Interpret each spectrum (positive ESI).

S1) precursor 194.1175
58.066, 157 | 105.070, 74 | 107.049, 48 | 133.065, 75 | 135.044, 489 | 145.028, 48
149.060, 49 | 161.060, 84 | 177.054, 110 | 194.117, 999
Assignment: Composition C11H16NO2+; not identified further. Estimated probability 1.00. Observed at 1.0 min.
Candidates for C11H16NO2 [M]+, with the chance of each: (4-carboxyphenyl)methyl-trimethylazanium, C[N+](C)(C)Cc1ccc(C(=O)O)cc1 0.30; (3-carboxyphenyl)methyl-trimethylazanium, C[N+](C)(C)Cc1cccc(C(=O)O)c1 0.04; none of these 0.66
Peak assignments: 194.117 C11H16NO2+ (precursor); 149.060 C9H9O2+ loss of C2H7N; 135.044 C8H7O2+ loss of C3H9N; 133.065 C9H9O+ loss of C2H7NO; 107.049 C7H7O+ loss of C4H9NO; 105.070 C8H9+ loss of C3H7NO2; 58.066 C3H8N+ loss of C8H8O2

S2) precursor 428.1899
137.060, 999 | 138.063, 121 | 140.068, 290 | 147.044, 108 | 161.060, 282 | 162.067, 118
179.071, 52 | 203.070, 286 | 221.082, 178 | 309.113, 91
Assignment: C20H30NO9+; most likely C20H26O9 as [M+NH4]+. No structure assigned. Estimated probability 0.98. Observed at 1.1 min.
Candidates for C20H26O9 [M+NH4]+, with the chance of each: COc1cc(C(O)C(CO)Oc2ccc(C(O)C(O)CO)cc2OC)ccc1O 0.49; none of these 0.51
Peak assignments: 309.113 C19H17O4+ loss of CH13NO5; 221.082 C12H13O4+; 203.070 C12H11O3+; 179.071 C10H11O3+; 162.067 C10H10O2+•; 161.060 C10H9O2+; 147.044 C9H7O2+

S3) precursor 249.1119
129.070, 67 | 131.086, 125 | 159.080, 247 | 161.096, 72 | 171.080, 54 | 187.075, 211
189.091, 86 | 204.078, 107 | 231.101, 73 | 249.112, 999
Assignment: Composition C14H17O4+; not identified further. Estimated probability 1.00. Observed at 2.0 min.
Peak assignments: 249.112 C14H17O4+ (precursor); 231.101 C14H15O3+ loss of H2O; 204.078 C12H12O3+•; 189.091 C12H13O2+ loss of C2H4O2; 187.075 C12H11O2+ loss of C2H6O2; 171.080 C12H11O+ loss of C2H6O3; 161.096 C11H13O+ loss of C3H4O3; 159.080 C11H11O+ loss of C3H6O3; 131.086 C10H11+ loss of C4H6O4; 129.070 C10H9+ loss of C4H8O4

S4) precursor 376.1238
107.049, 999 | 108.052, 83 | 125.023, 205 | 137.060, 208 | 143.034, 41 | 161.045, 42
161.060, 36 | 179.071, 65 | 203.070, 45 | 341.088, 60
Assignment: C15H22NO10+; most likely C15H18O10 as [M+NH4]+. No structure assigned. Estimated probability 0.96. Observed at 1.2 min.
Peak assignments: 341.088 C15H17O9+ loss of H2O + NH3; 203.070 C12H11O3+ loss of C3H11NO7; 179.071 C10H11O3+ loss of C5H11NO7; 161.045 C6H9O5+; 143.034 C6H7O4+; 125.023 C6H5O3+; 107.049 C7H7O+

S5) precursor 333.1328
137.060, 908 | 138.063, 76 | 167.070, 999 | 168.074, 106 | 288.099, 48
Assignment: Composition C18H21O6+; not identified further. Estimated probability 1.00. Observed at 1.8 min.
Peak assignments: 167.070 C9H11O3+ loss of C9H10O3

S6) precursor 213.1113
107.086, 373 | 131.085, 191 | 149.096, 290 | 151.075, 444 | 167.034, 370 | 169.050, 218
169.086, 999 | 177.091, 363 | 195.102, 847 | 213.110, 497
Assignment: Composition C11H17O4+; not identified further. Estimated probability 1.00. Observed at 1.3 min.
Peak assignments: 213.110 C11H17O4+ (precursor); 195.102 C11H15O3+ loss of H2O; 177.091 C11H13O2+ loss of 2 H2O; 169.086 C9H13O3+ loss of C2H4O; 169.050 C8H9O4+ loss of C3H8; 151.075 C9H11O2+ loss of C2H6O2; 149.096 C10H13O+ loss of CH2O2 + H2O; 131.085 C10H11+ loss of CH6O4; 107.086 C8H11+ loss of C3H6O4

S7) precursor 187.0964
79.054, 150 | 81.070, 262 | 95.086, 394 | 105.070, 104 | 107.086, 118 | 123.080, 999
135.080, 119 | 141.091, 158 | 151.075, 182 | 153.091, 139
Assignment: Composition C9H15O4+; not identified further. Estimated probability 1.00. Observed at 2.0 min.
Peak assignments: 151.075 C9H11O2+ loss of 2 H2O; 141.091 C8H13O2+ loss of CH2O2; 123.080 C8H11O+ loss of CH2O2 + H2O; 107.086 C8H11+ loss of CH4O4; 105.070 C8H9+ loss of CH6O4; 95.086 C7H11+ loss of C2H4O4; 81.070 C6H9+ loss of C3H6O4; 79.054 C6H7+ loss of C3H8O4

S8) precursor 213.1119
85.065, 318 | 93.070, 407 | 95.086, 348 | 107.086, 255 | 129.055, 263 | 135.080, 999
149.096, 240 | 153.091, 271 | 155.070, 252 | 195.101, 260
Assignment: Composition C11H17O4+; not identified further. Estimated probability 1.00. Observed at 1.6 min.
Peak assignments: 195.101 C11H15O3+ loss of H2O; 155.070 C8H11O3+ loss of C3H6O; 153.091 C9H13O2+ loss of C2H4O2; 149.096 C10H13O+ loss of CH2O2 + H2O; 135.080 C9H11O+ loss of C2H6O3; 129.055 C6H9O3+ loss of C5H8O; 107.086 C8H11+ loss of C3H6O4; 95.086 C7H11+ loss of C4H6O4; 93.070 C7H9+ loss of C4H8O4; 85.065 C5H9O+ loss of C6H8O3

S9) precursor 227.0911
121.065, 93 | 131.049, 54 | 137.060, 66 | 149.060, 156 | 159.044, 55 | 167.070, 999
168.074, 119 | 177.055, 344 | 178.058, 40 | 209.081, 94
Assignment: C11H15O5+; most likely C11H14O5 as [M+H]+. No structure assigned. Estimated probability 0.98. Observed at 2.2 min.
Peak assignments: 209.081 C11H13O4+ loss of H2O; 177.055 C10H9O3+ loss of CH6O2; 167.070 C9H11O3+ loss of C2H4O2; 159.044 C10H7O2+ loss of CH8O3; 149.060 C9H9O2+ loss of C2H6O3; 131.049 C9H7O+ loss of C2H8O4; 121.065 C8H9O+ loss of C3H6O4

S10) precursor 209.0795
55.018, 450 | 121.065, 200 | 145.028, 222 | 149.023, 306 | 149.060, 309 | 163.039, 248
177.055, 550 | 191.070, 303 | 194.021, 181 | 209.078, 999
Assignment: Level 3: C11H12O4 | [M+H]+ | Sinapaldehyde or isomer | c1c(C=CC=O)cc(OC)c(O)c1OC. Observed at 2.0 min.
Peak assignments: 191.070 C11H11O3+ loss of H2O; 177.055 C10H9O3+ loss of CH4O; 149.060 C9H9O2+ loss of C2H4O2; 145.028 C9H5O2+ loss of C2H8O2; 121.065 C8H9O+ loss of C3H4O3; 55.018 C3H3O+ loss of C8H10O3

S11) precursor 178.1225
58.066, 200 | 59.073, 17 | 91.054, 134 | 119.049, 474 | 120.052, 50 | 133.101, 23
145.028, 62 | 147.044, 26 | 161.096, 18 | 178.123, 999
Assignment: Composition C11H16NO+; not identified further. Estimated probability 1.00. Observed at 2.1 min.
Candidates for C11H16NO [M]+, with the chance of each: (2-formylphenyl)methyl-trimethylazanium, C[N+](C)(C)Cc1ccccc1C=O 0.16; trimethyl(phenacyl)azanium, C[N+](C)(C)CC(=O)c1ccccc1 0.09; (3-formylphenyl)methyl-trimethylazanium, C[N+](C)(C)Cc1cccc(C=O)c1 0.06; none of these 0.69
Peak assignments: 178.123 C11H16NO+ (precursor); 133.101 C10H13+ loss of CH3NO; 119.049 C8H7O+ loss of C3H9N; 91.054 C7H7+ loss of C4H9NO; 58.066 C3H8N+ loss of C8H8O

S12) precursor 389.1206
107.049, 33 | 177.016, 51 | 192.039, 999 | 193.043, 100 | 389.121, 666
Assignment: C18H22NaO8+; most likely C18H22O8 as [M+Na]+. No structure assigned. Estimated probability 0.99. Observed at 2.4 min.
Candidates for C18H22O8 [M+Na]+, with the chance of each: COc1cc(C(O)C(CO)Oc2c(OC)cc(O)cc2OC)ccc1O 0.15; COc1cc(C(O)COc2c(OC)cc(O)cc2OC)cc(OC)c1O (in silico) 0.03; none of these 0.82
Peak assignments: 389.121 C18H22NaO8+ (precursor); 192.039 C8H9NaO4+•; 177.016 C7H6NaO4+

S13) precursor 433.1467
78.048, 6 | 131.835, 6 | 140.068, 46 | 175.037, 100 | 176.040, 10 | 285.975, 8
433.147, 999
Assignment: C20H26NaO9+; most likely C20H26O9 as [M+Na]+. No structure assigned. This ion alone may not settle the call. Estimated probability 0.92. Observed at 1.1 min.
Peak assignments: 433.147 C20H26NaO9+ (precursor); 175.037 C8H8NaO3+

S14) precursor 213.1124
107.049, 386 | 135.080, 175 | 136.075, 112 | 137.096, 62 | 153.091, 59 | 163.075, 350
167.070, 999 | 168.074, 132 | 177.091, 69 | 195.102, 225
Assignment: Composition C11H17O4+; not identified further. Estimated probability 1.00. Observed at 2.0 min.
Peak assignments: 195.102 C11H15O3+ loss of H2O; 177.091 C11H13O2+ loss of 2 H2O; 167.070 C9H11O3+ loss of C2H6O; 163.075 C10H11O2+ loss of CH6O2; 153.091 C9H13O2+ loss of C2H4O2; 137.096 C9H13O+ loss of C2H4O3; 135.080 C9H11O+ loss of C2H6O3; 107.049 C7H7O+ loss of C4H10O3

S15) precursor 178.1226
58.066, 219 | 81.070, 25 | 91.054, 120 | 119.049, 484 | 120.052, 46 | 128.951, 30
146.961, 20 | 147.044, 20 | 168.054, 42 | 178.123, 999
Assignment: Composition C11H16NO+; not identified further. Estimated probability 1.00. Observed at 0.9 min.
Candidates for C11H16NO [M]+, with the chance of each: (3-formylphenyl)methyl-trimethylazanium, C[N+](C)(C)Cc1cccc(C=O)c1 0.34; (2-formylphenyl)methyl-trimethylazanium, C[N+](C)(C)Cc1ccccc1C=O 0.27; trimethyl(phenacyl)azanium, C[N+](C)(C)CC(=O)c1ccccc1 0.16; (4-formylphenyl)methyl-trimethylazanium, C[N+](C)(C)Cc1ccc(C=O)cc1 0.04; none of these 0.19
Peak assignments: 178.123 C11H16NO+ (precursor); 119.049 C8H7O+ loss of C3H9N; 91.054 C7H7+ loss of C4H9NO; 81.070 C6H9+ loss of C5H7NO; 58.066 C3H8N+ loss of C8H8O

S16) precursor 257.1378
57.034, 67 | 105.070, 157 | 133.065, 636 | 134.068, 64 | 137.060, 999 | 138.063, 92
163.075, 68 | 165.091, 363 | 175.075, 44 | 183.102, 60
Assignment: Composition C13H21O5+; not identified further. Estimated probability 1.00. Observed at 1.8 min.
Peak assignments: 183.102 C10H15O3+ loss of C3H6O2; 175.075 C11H11O2+ loss of C2H10O3; 165.091 C10H13O2+ loss of C3H8O3; 163.075 C10H11O2+ loss of C3H10O3; 133.065 C9H9O+ loss of C4H12O4; 105.070 C8H9+ loss of C5H12O5; 57.034 C3H5O+

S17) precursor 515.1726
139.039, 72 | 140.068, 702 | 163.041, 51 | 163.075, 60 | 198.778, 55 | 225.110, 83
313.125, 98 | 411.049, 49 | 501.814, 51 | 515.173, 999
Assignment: Unassigned. Observed at 1.5 min.

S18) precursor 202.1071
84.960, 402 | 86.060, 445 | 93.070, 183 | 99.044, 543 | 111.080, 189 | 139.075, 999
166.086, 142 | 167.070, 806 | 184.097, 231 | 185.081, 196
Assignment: Composition C9H16NO4+; not identified further. Estimated probability 1.00. Observed at 0.8 min.
Peak assignments: 185.081 C9H13O4+ loss of NH3; 184.097 C9H14NO3+ loss of H2O; 167.070 C9H11O3+ loss of H2O + NH3; 166.086 C9H12NO2+ loss of 2 H2O; 139.075 C8H11O2+ loss of CH5NO2; 111.080 C7H11O+ loss of C2H5NO3; 99.044 C5H7O2+ loss of C4H9NO2; 93.070 C7H9+ loss of C2H7NO4; 86.060 C4H8NO+ loss of C5H8O3

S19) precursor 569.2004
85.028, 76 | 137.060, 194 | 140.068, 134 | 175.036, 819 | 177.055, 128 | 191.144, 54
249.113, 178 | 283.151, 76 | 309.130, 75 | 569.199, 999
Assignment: Not annotated. Observed at 2.1 min.

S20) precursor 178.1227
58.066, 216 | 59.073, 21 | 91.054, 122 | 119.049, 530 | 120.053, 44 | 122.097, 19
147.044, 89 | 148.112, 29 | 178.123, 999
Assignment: Composition C11H16NO+; not identified further. Estimated probability 1.00. Observed at 1.7 min.
Candidates for C11H16NO [M]+, with the chance of each: (3-formylphenyl)methyl-trimethylazanium, C[N+](C)(C)Cc1cccc(C=O)c1 0.34; (2-formylphenyl)methyl-trimethylazanium, C[N+](C)(C)Cc1ccccc1C=O 0.27; trimethyl(phenacyl)azanium, C[N+](C)(C)CC(=O)c1ccccc1 0.16; (4-formylphenyl)methyl-trimethylazanium, C[N+](C)(C)Cc1ccc(C=O)cc1 0.04; none of these 0.19
Peak assignments: 178.123 C11H16NO+ (precursor); 148.112 C10H14N+ loss of CH2O; 119.049 C8H7O+ loss of C3H9N; 91.054 C7H7+ loss of C4H9NO; 58.066 C3H8N+ loss of C8H8O

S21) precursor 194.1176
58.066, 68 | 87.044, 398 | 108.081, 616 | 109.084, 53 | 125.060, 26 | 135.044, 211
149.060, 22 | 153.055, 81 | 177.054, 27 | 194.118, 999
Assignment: Composition C11H16NO2+; not identified further. Estimated probability 0.99. Observed at 0.5 min.
Peak assignments: 194.118 C11H16NO2+ (precursor); 135.044 C8H7O2+ loss of C3H9N; 125.060 C7H9O2+ loss of C4H7N; 108.081 C7H10N+ loss of C4H6O2; 87.044 C4H7O2+ loss of C7H9N; 58.066 C3H8N+ loss of C8H8O2

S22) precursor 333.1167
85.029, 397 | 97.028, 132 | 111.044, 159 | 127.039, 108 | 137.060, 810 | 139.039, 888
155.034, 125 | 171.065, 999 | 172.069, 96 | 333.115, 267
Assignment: C14H21O9+; most likely C14H20O9 as [M+H]+. No structure assigned. Estimated probability 0.95. Observed at 0.6 min.
Candidates for C14H20O9 [M+H]+, with the chance of each: Koaburaside, COc1cc(OC2OC(CO)C(O)C(O)C2O)cc(OC)c1O 0.07; Leonuriside A, COc1cc(O)cc(OC)c1OC1OC(CO)C(O)C(O)C1O 0.03; none of these 0.90
Peak assignments: 333.115 C14H21O9+ (precursor); 171.065 C8H11O4+ loss of C6H10O5; 155.034 C7H7O4+ loss of C7H14O5; 139.039 C7H7O3+ loss of C7H14O6; 127.039 C6H7O3+; 111.044 C6H7O2+; 97.028 C5H5O2+; 85.029 C4H5O2+

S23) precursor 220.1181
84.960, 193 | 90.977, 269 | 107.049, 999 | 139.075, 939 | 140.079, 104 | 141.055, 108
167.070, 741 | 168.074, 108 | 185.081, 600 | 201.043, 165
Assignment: C9H18NO5+; most likely C9H14O5 as [M+NH4]+. No structure assigned. Estimated probability 0.96. Observed at 0.8 min.
Peak assignments: 185.081 C9H13O4+ loss of H2O + NH3; 167.070 C9H11O3+ loss of 2 H2O + NH3; 141.055 C7H9O3+ loss of C2H9NO2; 139.075 C8H11O2+ loss of CH7NO3; 107.049 C7H7O+ loss of C2H11NO4

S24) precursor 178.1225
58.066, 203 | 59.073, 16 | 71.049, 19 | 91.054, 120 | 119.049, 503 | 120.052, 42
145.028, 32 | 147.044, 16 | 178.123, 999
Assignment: Composition C11H16NO+; not identified further. Estimated probability 1.00. Observed at 1.6 min.
Candidates for C11H16NO [M]+, with the chance of each: (3-formylphenyl)methyl-trimethylazanium, C[N+](C)(C)Cc1cccc(C=O)c1 0.34; (2-formylphenyl)methyl-trimethylazanium, C[N+](C)(C)Cc1ccccc1C=O 0.27; trimethyl(phenacyl)azanium, C[N+](C)(C)CC(=O)c1ccccc1 0.16; (4-formylphenyl)methyl-trimethylazanium, C[N+](C)(C)Cc1ccc(C=O)cc1 0.04; none of these 0.19
Peak assignments: 178.123 C11H16NO+ (precursor); 119.049 C8H7O+ loss of C3H9N; 91.054 C7H7+ loss of C4H9NO; 58.066 C3H8N+ loss of C8H8O

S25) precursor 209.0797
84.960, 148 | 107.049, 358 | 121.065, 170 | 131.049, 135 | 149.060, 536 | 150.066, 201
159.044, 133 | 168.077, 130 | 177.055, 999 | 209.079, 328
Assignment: Composition C11H13O4+; not identified further. Possibly formed in the source. Estimated probability 1.00. Observed at 1.5 min.
Peak assignments: 209.079 C11H13O4+ (precursor); 177.055 C10H9O3+ loss of CH4O; 159.044 C10H7O2+ loss of CH6O2; 149.060 C9H9O2+ loss of C2H4O2; 131.049 C9H7O+ loss of C2H6O3; 121.065 C8H9O+ loss of C3H4O3; 107.049 C7H7O+ loss of C4H6O3

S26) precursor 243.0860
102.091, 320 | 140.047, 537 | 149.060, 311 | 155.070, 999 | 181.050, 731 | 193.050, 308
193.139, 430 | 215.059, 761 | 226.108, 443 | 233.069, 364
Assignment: C11H15O6+; most likely C11H14O6 as [M+H]+. No structure assigned. Estimated probability 0.91. Observed at 1.1 min.
Candidates for C11H14O6 [M+H]+, with the chance of each: 2,3-dihydroxy-1-(4-hydroxy-3,5-dimethoxyphenyl)propan-1-one, COc1cc(C(=O)C(O)CO)cc(OC)c1O 0.48; methyl 2-hydroxy-2-(4-hydroxy-3,5-dimethoxyphenyl)acetate, COC(=O)C(O)c1cc(OC)c(O)c(OC)c1 0.04; none of these 0.48
Peak assignments: 193.050 C10H9O4+ loss of CH6O2; 181.050 C9H9O4+ loss of C2H6O2; 155.070 C8H11O3+ loss of C3H4O3; 149.060 C9H9O2+ loss of C2H6O4; 140.047 C7H8O3+•

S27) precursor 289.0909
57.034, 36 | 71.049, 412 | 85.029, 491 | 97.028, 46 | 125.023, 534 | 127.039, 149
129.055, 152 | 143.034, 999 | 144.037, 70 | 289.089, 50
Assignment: C12H17O8+; most likely C12H16O8 as [M+H]+. No structure assigned. Estimated probability 0.99. Observed at 0.6 min.
Peak assignments: 289.089 C12H17O8+ (precursor); 143.034 C6H7O4+ loss of C6H10O4; 129.055 C6H9O3+ loss of C6H8O5; 127.039 C6H7O3+ loss of C6H10O5; 125.023 C6H5O3+ loss of C6H12O5; 97.028 C5H5O2+ loss of C7H12O6; 85.029 C4H5O2+; 71.049 C4H7O+

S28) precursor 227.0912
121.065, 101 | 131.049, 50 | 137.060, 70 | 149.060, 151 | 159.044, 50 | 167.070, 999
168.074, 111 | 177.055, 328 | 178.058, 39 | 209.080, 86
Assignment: C11H15O5+; most likely C11H14O5 as [M+H]+. No structure assigned. Estimated probability 0.98. Observed at 0.5 min.
Peak assignments: 209.080 C11H13O4+ loss of H2O; 177.055 C10H9O3+ loss of CH6O2; 167.070 C9H11O3+ loss of C2H4O2; 159.044 C10H7O2+ loss of CH8O3; 149.060 C9H9O2+ loss of C2H6O3; 131.049 C9H7O+ loss of C2H8O4; 121.065 C8H9O+ loss of C3H6O4

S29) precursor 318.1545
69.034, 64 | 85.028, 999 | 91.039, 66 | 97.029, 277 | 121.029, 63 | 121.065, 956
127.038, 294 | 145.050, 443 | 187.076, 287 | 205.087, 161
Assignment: C14H20O7, seen as [M+NH4]+. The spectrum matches Salidroside, OCC1OC(OCCc2ccc(O)cc2)C(O)C(O)C1O (MSI level 2). Ambiguous: 2-[4-(2-hydroxyethyl)phenoxy]-6-(hydroxymethyl)oxane-3,4,5-triol (OCCc1ccc(OC2OC(CO)C(O)C(O)C2O)cc1) fits too. Observed at 1.3 min.
Peak assignments: 205.087 C12H13O3+ loss of C2H11NO4; 187.076 C12H11O2+ loss of C2H13NO5; 145.050 C6H9O4+ loss of C8H15NO3; 127.038 C6H7O3+ loss of C8H17NO4; 121.065 C8H9O+ loss of C6H15NO6; 97.029 C5H5O2+; 91.039 C3H7O3+; 85.028 C4H5O2+; 69.034 C4H5O+

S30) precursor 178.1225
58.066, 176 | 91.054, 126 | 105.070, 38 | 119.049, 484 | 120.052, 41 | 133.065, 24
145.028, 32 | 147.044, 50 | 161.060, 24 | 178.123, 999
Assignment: Composition C11H16NO+; not identified further. Estimated probability 1.00. Observed at 2.3 min.
Candidates for C11H16NO [M]+, with the chance of each: (2-formylphenyl)methyl-trimethylazanium, C[N+](C)(C)Cc1ccccc1C=O 0.16; trimethyl(phenacyl)azanium, C[N+](C)(C)CC(=O)c1ccccc1 0.09; (3-formylphenyl)methyl-trimethylazanium, C[N+](C)(C)Cc1cccc(C=O)c1 0.06; none of these 0.69
Peak assignments: 178.123 C11H16NO+ (precursor); 133.065 C9H9O+ loss of C2H7N; 119.049 C8H7O+ loss of C3H9N; 105.070 C8H9+ loss of C3H7NO; 91.054 C7H7+ loss of C4H9NO; 58.066 C3H8N+ loss of C8H8O

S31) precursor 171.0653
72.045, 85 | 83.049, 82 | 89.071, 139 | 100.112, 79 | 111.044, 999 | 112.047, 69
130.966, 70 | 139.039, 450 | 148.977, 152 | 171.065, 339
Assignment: C8H11O4+; most likely C8H10O4 as [M+H]+. No structure assigned. Estimated probability 0.96. Observed at 0.8 min.
Peak assignments: 171.065 C8H11O4+ (precursor); 139.039 C7H7O3+ loss of CH4O; 111.044 C6H7O2+ loss of C2H4O2; 83.049 C5H7O+ loss of C3H4O3

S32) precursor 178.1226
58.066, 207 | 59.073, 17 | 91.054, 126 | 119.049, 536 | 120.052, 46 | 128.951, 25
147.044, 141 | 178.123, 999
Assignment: Composition C11H16NO+; not identified further. Estimated probability 1.00. Observed at 0.5 min.
Candidates for C11H16NO [M]+, with the chance of each: (3-formylphenyl)methyl-trimethylazanium, C[N+](C)(C)Cc1cccc(C=O)c1 0.34; (2-formylphenyl)methyl-trimethylazanium, C[N+](C)(C)Cc1ccccc1C=O 0.27; trimethyl(phenacyl)azanium, C[N+](C)(C)CC(=O)c1ccccc1 0.16; (4-formylphenyl)methyl-trimethylazanium, C[N+](C)(C)Cc1ccc(C=O)cc1 0.04; none of these 0.19
Peak assignments: 178.123 C11H16NO+ (precursor); 119.049 C8H7O+ loss of C3H9N; 91.054 C7H7+ loss of C4H9NO; 58.066 C3H8N+ loss of C8H8O

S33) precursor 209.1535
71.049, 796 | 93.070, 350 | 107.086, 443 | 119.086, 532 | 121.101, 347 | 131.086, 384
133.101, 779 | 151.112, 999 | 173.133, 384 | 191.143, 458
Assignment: Composition C13H21O2+; not identified further. Estimated probability 1.00. Observed at 2.1 min.
Peak assignments: 191.143 C13H19O+ loss of H2O; 173.133 C13H17+ loss of 2 H2O; 151.112 C10H15O+ loss of C3H6O; 133.101 C10H13+ loss of C3H8O2; 131.086 C10H11+ loss of C3H10O2; 121.101 C9H13+ loss of C4H8O2; 119.086 C9H11+ loss of C4H10O2; 107.086 C8H11+ loss of C5H10O2; 93.070 C7H9+ loss of C6H12O2; 71.049 C4H7O+ loss of C9H14O

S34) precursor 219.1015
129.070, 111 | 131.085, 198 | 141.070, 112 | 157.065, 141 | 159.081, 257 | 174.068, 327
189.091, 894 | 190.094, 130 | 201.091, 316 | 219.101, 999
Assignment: Composition C13H15O3+; not identified further. Estimated probability 1.00. Observed at 2.3 min.
Peak assignments: 219.101 C13H15O3+ (precursor); 201.091 C13H13O2+ loss of H2O; 189.091 C12H13O2+ loss of CH2O; 174.068 C11H10O2+•; 159.081 C11H11O+ loss of C2H4O2; 157.065 C11H9O+ loss of C2H6O2; 141.070 C11H9+ loss of C2H6O3; 131.085 C10H11+ loss of C3H4O3; 129.070 C10H9+ loss of C3H6O3

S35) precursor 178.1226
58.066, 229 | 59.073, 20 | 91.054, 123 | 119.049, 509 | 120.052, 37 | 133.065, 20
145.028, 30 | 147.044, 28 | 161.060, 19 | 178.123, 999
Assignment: Composition C11H16NO+; not identified further. Estimated probability 1.00. Observed at 1.9 min.
Candidates for C11H16NO [M]+, with the chance of each: (2-formylphenyl)methyl-trimethylazanium, C[N+](C)(C)Cc1ccccc1C=O 0.16; trimethyl(phenacyl)azanium, C[N+](C)(C)CC(=O)c1ccccc1 0.09; (3-formylphenyl)methyl-trimethylazanium, C[N+](C)(C)Cc1cccc(C=O)c1 0.06; none of these 0.69
Peak assignments: 178.123 C11H16NO+ (precursor); 119.049 C8H7O+ loss of C3H9N; 91.054 C7H7+ loss of C4H9NO; 58.066 C3H8N+ loss of C8H8O

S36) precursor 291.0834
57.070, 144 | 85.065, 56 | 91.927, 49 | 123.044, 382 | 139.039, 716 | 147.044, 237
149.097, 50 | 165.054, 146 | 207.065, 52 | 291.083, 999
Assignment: Composition C13H16NaO6+; not identified further. This ion alone may not settle the call. Estimated probability 0.91. Observed at 1.5 min.
Peak assignments: 291.083 C13H16NaO6+ (precursor); 207.065 C11H11O4+ loss of C2H5NaO2; 165.054 C9H9O3+ loss of C4H7NaO3; 149.097 C10H13O+ loss of C3H3NaO5; 147.044 C9H7O2+ loss of C4H9NaO4; 139.039 C7H7O3+ loss of C6H9NaO3; 123.044 C7H7O2+ loss of C6H9NaO4; 85.065 C5H9O+; 57.070 C4H9+

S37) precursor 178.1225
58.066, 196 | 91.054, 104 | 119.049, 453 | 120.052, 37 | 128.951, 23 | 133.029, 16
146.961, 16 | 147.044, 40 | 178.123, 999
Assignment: Composition C11H16NO+; not identified further. Estimated probability 1.00. Observed at 1.0 min.
Candidates for C11H16NO [M]+, with the chance of each: (3-formylphenyl)methyl-trimethylazanium, C[N+](C)(C)Cc1cccc(C=O)c1 0.34; (2-formylphenyl)methyl-trimethylazanium, C[N+](C)(C)Cc1ccccc1C=O 0.27; trimethyl(phenacyl)azanium, C[N+](C)(C)CC(=O)c1ccccc1 0.16; (4-formylphenyl)methyl-trimethylazanium, C[N+](C)(C)Cc1ccc(C=O)cc1 0.04; none of these 0.19
Peak assignments: 178.123 C11H16NO+ (precursor); 119.049 C8H7O+ loss of C3H9N; 91.054 C7H7+ loss of C4H9NO; 58.066 C3H8N+ loss of C8H8O

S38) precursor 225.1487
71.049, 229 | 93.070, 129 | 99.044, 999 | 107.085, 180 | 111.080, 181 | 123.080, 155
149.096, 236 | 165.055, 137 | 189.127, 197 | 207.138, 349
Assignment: Composition C13H21O3+; not identified further. Estimated probability 1.00. Observed at 2.3 min.
Peak assignments: 207.138 C13H19O2+ loss of H2O; 189.127 C13H17O+ loss of 2 H2O; 149.096 C10H13O+ loss of C3H8O2; 123.080 C8H11O+ loss of C5H10O2; 111.080 C7H11O+ loss of C6H10O2; 107.085 C8H11+ loss of C5H10O3; 99.044 C5H7O2+ loss of C8H14O; 93.070 C7H9+ loss of C6H12O3; 71.049 C4H7O+ loss of C9H14O2

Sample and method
Organism or sample type: Mus musculus
Mass spectrometer: Q Exactive
Study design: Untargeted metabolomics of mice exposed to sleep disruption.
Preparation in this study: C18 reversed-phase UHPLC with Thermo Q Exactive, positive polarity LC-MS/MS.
Sample metadata: method: C18 reversed-phase UHPLC, positive mode, Q Exactive; strain: C57BL/6N; treatment: sleep disruption (group not specified)
Project: ONR MouseStudy
Repository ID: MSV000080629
